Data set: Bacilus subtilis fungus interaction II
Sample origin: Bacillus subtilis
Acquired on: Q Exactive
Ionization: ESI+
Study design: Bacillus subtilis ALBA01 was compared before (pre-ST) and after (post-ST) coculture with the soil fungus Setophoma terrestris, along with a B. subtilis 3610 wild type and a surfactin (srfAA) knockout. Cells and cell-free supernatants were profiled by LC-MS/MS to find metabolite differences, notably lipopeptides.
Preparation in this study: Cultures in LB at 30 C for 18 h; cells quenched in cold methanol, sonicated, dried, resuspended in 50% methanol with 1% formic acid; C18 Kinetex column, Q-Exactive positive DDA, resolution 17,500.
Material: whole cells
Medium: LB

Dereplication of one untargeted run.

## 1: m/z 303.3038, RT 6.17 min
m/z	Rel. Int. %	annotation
79.054	7	C6H7+
81.070	24	C6H9+
83.086	7	C6H11+
85.101	2	C6H13+
93.070	16	C7H9+
95.086	23	C7H11+
97.101	5	C7H13+
107.086	16	C8H11+
109.101	15	C8H13+
111.117	2	C8H15+
121.101	32	C9H13+
123.117	8	C9H15+
135.117	38	C10H15+
137.132	4	C10H17+
149.133	22	C11H17+
151.148	3	C11H19+
163.148	11	C12H19+
165.164	2	C12H21+
177.164	7	C13H21+
191.180	4	C14H23+
205.195	3	C15H25+ loss of C7H14
207.211	2	C15H27+ loss of C7H12
219.211	3	C16H27+ loss of C6H12
221.227	3	C16H29+ loss of C6H10
233.226	3	C17H29+ loss of C5H10
247.242	3	C18H31+ loss of C4H8
261.258	2	C19H33+ loss of C3H6
303.304	100	C22H39+ precursor
Call: Ion formula C22H39+; adduct and structure open. May be an in-source fragment.

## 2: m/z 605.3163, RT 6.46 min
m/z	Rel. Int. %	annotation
121.101	2
141.070	2	C11H9+
143.086	4	C11H11+
147.021	6	C5H8O3P+
147.117	12	C11H15+
159.021	5	C6H8O3P+
159.081	13	C11H11O+
165.030	3
193.041	6
197.133	4	C15H17+
205.042	5
211.052	2	C10H12O3P+
213.164	12	C16H21+
215.143	21	C15H19O+
223.052	58	C11H12O3P+
225.067	4
241.063	14
243.175	9	C17H23O+
271.206	33	C19H27O+
279.114	100	C15H20O3P+
287.022	2
297.125	10
305.034	2
335.178	25
343.085	8
447.347	2
605.317	34	C33H51O6P2+ precursor
Call: Level 2: Bis (2,4-di-tert-butylphenyl) pentaerythritol diphosphite | C33H50O6P2 | [M+H]+ | CC(C)(C)c1ccc(OP2OCC3(CO2)COP(Oc2ccc(C(C)(C)C)cc2C(C)(C)C)OC3)c(C(C)(C)C)c1

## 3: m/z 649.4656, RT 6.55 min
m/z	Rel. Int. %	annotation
121.065	2	C8H9O+
123.080	2	C8H11O+
139.075	3	C8H11O2+
149.060	7	C9H9O2+
167.070	6	C9H11O3+
177.055	5	C10H9O3+
185.081	3	C9H13O4+
195.066	8	C10H11O4+
213.076	32	C10H13O5+
231.086	1
286.145	1
305.173	5	C16H26NaO4+
365.192	5	C18H30NaO6+
425.214	3	C20H34NaO8+
477.319	9	C26H46NaO6+
537.339	10	C28H50NaO8+
589.445	12	C34H62NaO6+ loss of C2H4O2
649.465	100	C36H66NaO8+ precursor
Call: Ion C36H66NaO8+, likely [M+Na]+ of C36H66O8; structure open. Likely class: Carboxylic acids and derivatives.

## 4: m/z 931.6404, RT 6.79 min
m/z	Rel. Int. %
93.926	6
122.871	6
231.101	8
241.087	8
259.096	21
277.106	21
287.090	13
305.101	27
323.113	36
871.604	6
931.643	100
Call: Unassigned.

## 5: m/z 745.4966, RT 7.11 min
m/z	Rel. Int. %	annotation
95.086	4	C7H11+
109.101	3
176.992	5	C3H7NaO5P+
195.003	100	C3H9NaO6P+
551.503	11
Call: Ion C38H75NaO10P+, likely [M+Na]+ of C38H75O10P; structure open. Likely class: Glycerophospholipids.

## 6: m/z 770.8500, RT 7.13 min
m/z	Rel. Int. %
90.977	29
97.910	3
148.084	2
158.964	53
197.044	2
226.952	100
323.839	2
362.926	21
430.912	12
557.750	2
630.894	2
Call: No confident match or formula.

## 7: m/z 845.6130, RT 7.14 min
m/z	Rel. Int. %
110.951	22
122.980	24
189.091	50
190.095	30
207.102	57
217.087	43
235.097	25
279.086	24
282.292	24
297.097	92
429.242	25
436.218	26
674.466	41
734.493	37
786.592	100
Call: No confident match or formula.

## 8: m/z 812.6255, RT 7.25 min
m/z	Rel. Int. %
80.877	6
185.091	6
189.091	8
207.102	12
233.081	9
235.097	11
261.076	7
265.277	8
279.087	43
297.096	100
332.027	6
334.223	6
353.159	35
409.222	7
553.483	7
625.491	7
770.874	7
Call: Unknown.

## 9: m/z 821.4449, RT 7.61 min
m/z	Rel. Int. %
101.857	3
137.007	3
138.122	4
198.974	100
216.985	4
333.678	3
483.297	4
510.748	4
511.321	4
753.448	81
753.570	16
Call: Unassigned.

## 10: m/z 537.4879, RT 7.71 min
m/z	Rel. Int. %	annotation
79.054	1
81.070	33	C6H9+
83.086	24	C6H11+
85.065	1
85.101	16	C6H13+
95.086	42	C7H11+
97.101	16	C7H13+
109.101	25	C8H13+
111.117	7	C8H15+
123.117	15	C9H15+
125.133	5	C9H17+
137.133	7	C10H17+
151.148	3	C11H19+
165.164	1
207.211	1
239.238	2	C16H31O+
447.346	4
448.349	1
537.488	100	C34H65O4+ precursor
Call: The ion is best explained as C34H65O4+.
